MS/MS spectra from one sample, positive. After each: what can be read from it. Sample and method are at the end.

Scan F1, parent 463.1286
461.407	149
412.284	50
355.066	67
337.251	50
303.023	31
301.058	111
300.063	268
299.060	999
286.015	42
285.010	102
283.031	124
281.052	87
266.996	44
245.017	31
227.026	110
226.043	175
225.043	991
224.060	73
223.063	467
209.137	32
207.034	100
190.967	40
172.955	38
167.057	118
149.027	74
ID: The ion is C23H22F3N2O3S+. Retention time: 427 s.
Peaks: 355.066 = C19H10F3N2O2+ | 149.027 = C5H9O3S+

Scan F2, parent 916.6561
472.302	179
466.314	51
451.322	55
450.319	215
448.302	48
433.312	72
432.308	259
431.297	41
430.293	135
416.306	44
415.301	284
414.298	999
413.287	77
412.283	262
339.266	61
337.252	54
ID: The ion is C52H90N3O10+. Another ion of the same compound would help confirm this. Retention time: 309 s.

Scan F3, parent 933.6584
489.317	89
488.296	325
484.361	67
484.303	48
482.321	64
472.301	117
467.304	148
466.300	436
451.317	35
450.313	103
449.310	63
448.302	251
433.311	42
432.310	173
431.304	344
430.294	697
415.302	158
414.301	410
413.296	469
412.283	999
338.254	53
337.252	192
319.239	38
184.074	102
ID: The ion is C54H93O12+. Another ion of the same compound would help confirm this. Retention time: 315 s.
Peaks: 449.310 = C23H45O8+ | 431.304 = C23H43O7+ | 337.252 = C24H33O+

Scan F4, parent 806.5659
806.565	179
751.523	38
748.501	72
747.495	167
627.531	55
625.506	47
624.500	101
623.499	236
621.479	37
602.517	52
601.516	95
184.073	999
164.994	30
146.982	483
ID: Ion C46H81NO8P+, likely [M+H]+ of C46H80NO8P; structure open. Likely class: Glycerophospholipids. Retention time: 514 s.
Peaks: 806.565 = C46H81NO8P+ (precursor) | 747.495 = C43H72O8P+ (C3H9N lost) | 602.517 = C38H68NO4+ | 184.073 = C5H15NO4P+

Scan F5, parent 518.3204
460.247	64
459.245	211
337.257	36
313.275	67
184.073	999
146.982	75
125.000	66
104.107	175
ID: The ion is C24H50NNaO7P+. Retention time: 375 s.
Peaks: 459.245 = C21H41NaO7P+ (C3H9N lost) | 313.275 = C19H37O3+ | 146.982 = C2H5NaO4P+ | 104.107 = C5H14NO+

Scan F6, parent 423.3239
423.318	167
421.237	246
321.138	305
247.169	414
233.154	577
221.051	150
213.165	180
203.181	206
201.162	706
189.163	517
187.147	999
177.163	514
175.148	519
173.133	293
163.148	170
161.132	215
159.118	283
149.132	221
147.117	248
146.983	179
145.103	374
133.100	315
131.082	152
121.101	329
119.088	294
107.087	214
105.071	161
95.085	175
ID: The ion is C29H43O2+. Retention time: 415 s.
Peaks: 247.169 = C16H23O2+ | 233.154 = C15H21O2+ | 213.165 = C16H21+ | 203.181 = C15H23+ | 201.162 = C15H21+ | 189.163 = C14H21+ | 187.147 = C14H19+ | 177.163 = C13H21+ | 175.148 = C13H19+ | 173.133 = C13H17+ | 163.148 = C12H19+ | 161.132 = C12H17+ | 159.118 = C12H15+ | 149.132 = C11H17+ | 147.117 = C11H15+ | 133.100 = C10H13+ | 121.101 = C9H13+ | 107.087 = C8H11+ | 105.071 = C8H9+ | 95.085 = C7H11+

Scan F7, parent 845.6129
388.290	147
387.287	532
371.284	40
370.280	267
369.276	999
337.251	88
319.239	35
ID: The ion is C50H85O10+. Likely class: Steroids and steroid derivatives. Retention time: 339 s.
Peaks: 387.287 = C25H39O3+ | 369.276 = C25H37O2+ | 337.251 = C24H33O+
Candidates for C25H42O5 [2M+H]+, with the chance of each: Cholic Acid, Methyl Ester, COC(=O)CCC(C)C1CCC2C3C(O)CC4CC(O)CCC4(C)C3CC(O)C12C 0.30 | COC(=O)CCC(C)C1CC(O)C2C3C(O)CC4CC(O)CCC4(C)C3CCC12C 0.04 | COC(=O)CCC(C)C1CCC2C3CCC4(O)CC(O)CCC4(C)C3CC(O)C12C 0.03 | none of these 0.63

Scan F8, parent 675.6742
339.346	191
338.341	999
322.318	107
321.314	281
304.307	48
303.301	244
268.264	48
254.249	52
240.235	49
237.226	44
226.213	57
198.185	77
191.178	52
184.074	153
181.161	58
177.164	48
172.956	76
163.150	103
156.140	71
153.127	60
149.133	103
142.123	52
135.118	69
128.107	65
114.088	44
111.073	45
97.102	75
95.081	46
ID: The ion is C44H87N2O2+. Retention time: 498 s.
Peaks: 338.341 = C22H44NO+ | 321.314 = C22H41O+ | 268.264 = C17H34NO+ | 254.249 = C16H32NO+ | 198.185 = C12H24NO+ | 191.178 = C14H23+ | 177.164 = C13H21+ | 163.150 = C12H19+ | 153.127 = C10H17O+ | 149.133 = C11H17+ | 142.123 = C8H16NO+ | 135.118 = C10H15+ | 128.107 = C7H14NO+ | 97.102 = C7H13+

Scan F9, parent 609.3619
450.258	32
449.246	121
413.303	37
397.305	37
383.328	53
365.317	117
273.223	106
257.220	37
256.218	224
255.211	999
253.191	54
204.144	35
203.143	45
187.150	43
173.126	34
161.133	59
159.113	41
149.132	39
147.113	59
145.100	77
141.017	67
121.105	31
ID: Ion C33H53O10+, likely [M+H]+ of C33H52O10; structure open. Retention time: 312 s.
Peaks: 383.328 = C27H43O+ | 365.317 = C27H41+ | 273.223 = C19H29O+ | 255.211 = C19H27+ | 203.143 = C14H19O+ | 161.133 = C12H17+ | 145.100 = C11H13+ | 141.017 = C6H5O4+

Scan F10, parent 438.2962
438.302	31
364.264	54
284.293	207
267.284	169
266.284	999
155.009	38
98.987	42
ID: LPE O-16:1, C21H44NO6P, [M+H]+ (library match). The chain is known only by its carbons and double bonds. Retention time: 362 s.
Peaks: 438.302 = C21H45NO6P+ (precursor) | 284.293 = C18H38NO+ | 266.284 = C18H36N+ | 155.009 = C3H8O5P+

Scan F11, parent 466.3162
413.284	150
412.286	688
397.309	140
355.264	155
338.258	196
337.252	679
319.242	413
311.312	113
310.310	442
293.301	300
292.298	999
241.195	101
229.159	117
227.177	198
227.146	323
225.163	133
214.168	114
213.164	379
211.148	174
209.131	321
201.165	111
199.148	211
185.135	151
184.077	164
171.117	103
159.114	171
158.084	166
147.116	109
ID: glycocholic acid, CC(CCC(=O)NCC(=O)O)C1CCC2C3C(O)CC4CC(O)CCC4(C)C3CC(O)C12C or a close isomer (C26H43NO6, [M+H]+). Likely class: Steroids and steroid derivatives. Retention time: 373 s.
Peaks: 413.284 = C23H41O6+ (C3H3N lost) | 412.286 = C26H38NO3+ (3 H2O lost) | 355.264 = C24H35O2+ | 337.252 = C24H33O+ | 319.242 = C24H31+ | 310.310 = C20H40NO+ | 292.298 = C20H38N+ | 241.195 = C18H25+ | 229.159 = C16H21O+ | 227.177 = C17H23+ | 225.163 = C17H21+ | 213.164 = C16H21+ | 211.148 = C16H19+ | 209.131 = C16H17+ | 201.165 = C15H21+ | 199.148 = C15H19+ | 184.077 = C12H10NO+ | 171.117 = C13H15+ | 147.116 = C11H15+
Candidates for C26H43NO6 [M+H]+, with the chance of each: glycocholic acid, CC(CCC(=O)NCC(=O)O)C1CCC2C3C(O)CC4CC(O)CCC4(C)C3CC(O)C12C 0.33 | CC(CCC(=O)NCC(=O)O)C1CCC2C3(O)CCC4CC(O)CCC4(C)C3CC(O)C12C 0.09 | CC(CCC(=O)NCC(=O)O)C1CCC2C3CC(O)C4CC(O)CCC4(C)C3CC(O)C12C 0.04 | none of these 0.54

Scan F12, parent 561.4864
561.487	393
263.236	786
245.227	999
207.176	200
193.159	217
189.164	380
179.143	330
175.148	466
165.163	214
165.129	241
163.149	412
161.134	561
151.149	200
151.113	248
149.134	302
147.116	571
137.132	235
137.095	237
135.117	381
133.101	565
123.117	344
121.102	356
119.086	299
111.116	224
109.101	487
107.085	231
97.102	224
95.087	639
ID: The ion is C36H65O4+. Likely class: Fatty Acyls. Retention time: 436 s.
Peaks: 561.487 = C36H65O4+ (precursor) | 263.236 = C18H31O+ | 245.227 = C18H29+ | 207.176 = C14H23O+ | 193.159 = C13H21O+ | 189.164 = C14H21+ | 179.143 = C12H19O+ | 175.148 = C13H19+ | 165.163 = C12H21+ | 165.129 = C11H17O+ | 163.149 = C12H19+ | 151.149 = C11H19+ | 149.134 = C11H17+ | 147.116 = C11H15+ | 137.132 = C10H17+ | 137.095 = C9H13O+ | 135.117 = C10H15+ | 133.101 = C10H13+ | 123.117 = C9H15+ | 121.102 = C9H13+ | 119.086 = C9H11+ | 111.116 = C8H15+ | 109.101 = C8H13+ | 107.085 = C8H11+ | 97.102 = C7H13+ | 95.087 = C7H11+

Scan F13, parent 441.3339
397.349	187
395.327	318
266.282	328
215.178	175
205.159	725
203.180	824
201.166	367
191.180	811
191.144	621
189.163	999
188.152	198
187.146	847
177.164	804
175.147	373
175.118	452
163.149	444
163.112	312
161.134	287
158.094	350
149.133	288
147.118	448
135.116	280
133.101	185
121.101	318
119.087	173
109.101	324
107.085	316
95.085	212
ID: The ion is C29H45O3+. Retention time: 359 s.
Peaks: 397.349 = C28H45O+ (CO2 lost) | 395.327 = C28H43O+ (CH2O2 lost) | 215.178 = C16H23+ | 205.159 = C14H21O+ | 203.180 = C15H23+ | 191.180 = C14H23+ | 191.144 = C13H19O+ | 189.163 = C14H21+ | 187.146 = C14H19+ | 177.164 = C13H21+ | 175.147 = C13H19+ | 163.149 = C12H19+ | 163.112 = C11H15O+ | 161.134 = C12H17+ | 149.133 = C11H17+ | 147.118 = C11H15+ | 135.116 = C10H15+ | 133.101 = C10H13+ | 121.101 = C9H13+ | 119.087 = C9H11+ | 109.101 = C8H13+ | 107.085 = C8H11+ | 95.085 = C7H11+

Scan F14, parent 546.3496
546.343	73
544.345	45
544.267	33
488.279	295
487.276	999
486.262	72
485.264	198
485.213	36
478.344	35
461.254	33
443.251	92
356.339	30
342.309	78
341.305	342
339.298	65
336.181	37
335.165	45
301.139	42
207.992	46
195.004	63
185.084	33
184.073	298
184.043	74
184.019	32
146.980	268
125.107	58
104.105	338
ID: Tentative: LPC 18:0 (C26H54NO7P, [M+Na]+). The spectrum gives chain length, not branching or attachment site. Retention time: 412 s.
Peaks: 487.276 = C23H45NaO7P+ (C3H9N lost) | 443.251 = C21H41NaO6P+ | 341.305 = C21H41O3+ | 104.105 = C5H14NO+

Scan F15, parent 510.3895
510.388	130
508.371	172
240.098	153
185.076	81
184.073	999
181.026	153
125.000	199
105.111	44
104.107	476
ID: [M+H]+ of C26H56NO6P. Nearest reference: LPC O-18:0; the fit is partial. Branching and the place of the chain on the backbone are not determined. Retention time: 395 s.
Peaks: 510.388 = C26H57NO6P+ (precursor) | 240.098 = C8H19NO5P+ | 184.073 = C5H15NO4P+ | 181.026 = C5H10O5P+ | 125.000 = C2H6O4P+ | 104.107 = C5H14NO+

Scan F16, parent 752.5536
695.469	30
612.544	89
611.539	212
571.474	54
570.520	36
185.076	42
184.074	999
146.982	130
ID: The ion is C43H79NO7P+. Retention time: 477 s.
Peaks: 611.539 = C41H71O3+ | 571.474 = C37H63O4+ | 146.982 = C4H4O4P+

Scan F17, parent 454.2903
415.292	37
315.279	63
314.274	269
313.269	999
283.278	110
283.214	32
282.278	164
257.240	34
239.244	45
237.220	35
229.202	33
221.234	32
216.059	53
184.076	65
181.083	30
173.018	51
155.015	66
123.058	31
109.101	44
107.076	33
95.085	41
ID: The ion is C21H45NO7P+. Likely class: Glycerophospholipids. Retention time: 353 s.
Peaks: 282.278 = C18H36NO+ | 184.076 = C12H10NO+ | 109.101 = C8H13+ | 95.085 = C7H11+

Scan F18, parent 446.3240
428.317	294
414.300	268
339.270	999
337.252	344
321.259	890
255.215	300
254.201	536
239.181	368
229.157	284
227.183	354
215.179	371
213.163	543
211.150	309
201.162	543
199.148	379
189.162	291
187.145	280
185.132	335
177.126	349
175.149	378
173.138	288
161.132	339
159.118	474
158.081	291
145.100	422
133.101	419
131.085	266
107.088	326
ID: The ion is C27H44NO4+. Retention time: 325 s.
Peaks: 428.317 = C27H42NO3+ (H2O lost) | 414.300 = C26H40NO3+ (CH4O lost) | 339.270 = C24H35O+ | 337.252 = C24H33O+ | 321.259 = C24H33+ | 239.181 = C18H23+ | 229.157 = C16H21O+ | 215.179 = C16H23+ | 213.163 = C16H21+ | 211.150 = C16H19+ | 201.162 = C15H21+ | 199.148 = C15H19+ | 189.162 = C14H21+ | 185.132 = C14H17+ | 177.126 = C12H17O+ | 175.149 = C13H19+ | 161.132 = C12H17+ | 159.118 = C12H15+ | 158.081 = C7H12NO3+ | 145.100 = C11H13+ | 133.101 = C10H13+ | 131.085 = C10H11+

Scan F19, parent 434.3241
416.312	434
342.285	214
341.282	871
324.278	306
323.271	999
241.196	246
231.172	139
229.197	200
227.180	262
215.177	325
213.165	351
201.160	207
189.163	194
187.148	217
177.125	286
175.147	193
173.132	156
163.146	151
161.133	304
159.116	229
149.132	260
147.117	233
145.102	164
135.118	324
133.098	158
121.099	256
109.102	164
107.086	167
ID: C26H43NO4, [M+H]+: Glycolithocholic acid or an isomer (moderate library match). OC(=O)CNC(=O)CCC(C)C1CCC2C3CCC4CC(O)CCC4(C)C3CCC12C. Retention time: 344 s.
Peaks: 416.312 = C26H42NO3+ (H2O lost) | 341.282 = C24H37O+ (C2H7NO3 lost) | 323.271 = C24H35+ | 241.196 = C18H25+ | 227.180 = C17H23+ | 215.177 = C16H23+ | 213.165 = C16H21+ | 189.163 = C14H21+ | 187.148 = C14H19+ | 175.147 = C13H19+ | 173.132 = C13H17+ | 163.146 = C12H19+ | 161.133 = C12H17+ | 159.116 = C12H15+ | 149.132 = C11H17+ | 147.117 = C11H15+ | 145.102 = C11H13+ | 135.118 = C10H15+ | 121.099 = C9H13+ | 109.102 = C8H13+ | 107.086 = C8H11+

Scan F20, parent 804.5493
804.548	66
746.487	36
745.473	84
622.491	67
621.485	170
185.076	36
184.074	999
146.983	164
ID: [M+H]+ of PC 38:7, C46H78NO8P. Retention time: 400 s.
Peaks: 804.548 = C46H79NO8P+ (precursor) | 745.473 = C43H70O8P+ (C3H9N lost) | 146.983 = C4H4O4P+

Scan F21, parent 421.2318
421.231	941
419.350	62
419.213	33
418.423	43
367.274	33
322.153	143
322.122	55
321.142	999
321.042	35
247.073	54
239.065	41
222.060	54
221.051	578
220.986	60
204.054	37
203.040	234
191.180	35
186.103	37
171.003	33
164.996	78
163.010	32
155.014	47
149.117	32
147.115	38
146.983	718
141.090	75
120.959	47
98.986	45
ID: Ion C18H39NaO7P+, likely [M+Na]+ of C18H39O7P; structure open. Retention time: 496 s.
Peaks: 421.231 = C18H39NaO7P+ (precursor) | 321.142 = C12H27NaO6P+ | 247.073 = C8H17NaO5P+
Candidates for C18H39O7P [M+Na]+, with the chance of each: Tri(butoxyethyl)phosphate, CCCCOCCOP(=O)(OCCOCCCC)OCCOCCCC 0.17 | none of these 0.83

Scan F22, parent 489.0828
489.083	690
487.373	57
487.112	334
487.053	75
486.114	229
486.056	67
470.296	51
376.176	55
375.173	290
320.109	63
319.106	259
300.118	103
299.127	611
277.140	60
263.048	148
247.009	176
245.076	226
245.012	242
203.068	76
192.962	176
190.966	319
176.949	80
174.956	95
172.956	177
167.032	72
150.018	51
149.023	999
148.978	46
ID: Ion C23H24Cl2NaO6+, likely [M+Na]+ of C23H24Cl2O6; structure open. Retention time: 426 s.
Peaks: 489.083 = C23H24Cl2NaO6+ (precursor) | 247.009 = C14H9Cl2+ | 172.956 = C7H3Cl2O+ | 149.023 = C8H5O3+

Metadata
Source given for the study: animalia
Acquired on: maXis
Preparation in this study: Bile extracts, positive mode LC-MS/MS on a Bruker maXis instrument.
Method: positive mode LC-MS/MS, maXis
Material: bile
Dataset: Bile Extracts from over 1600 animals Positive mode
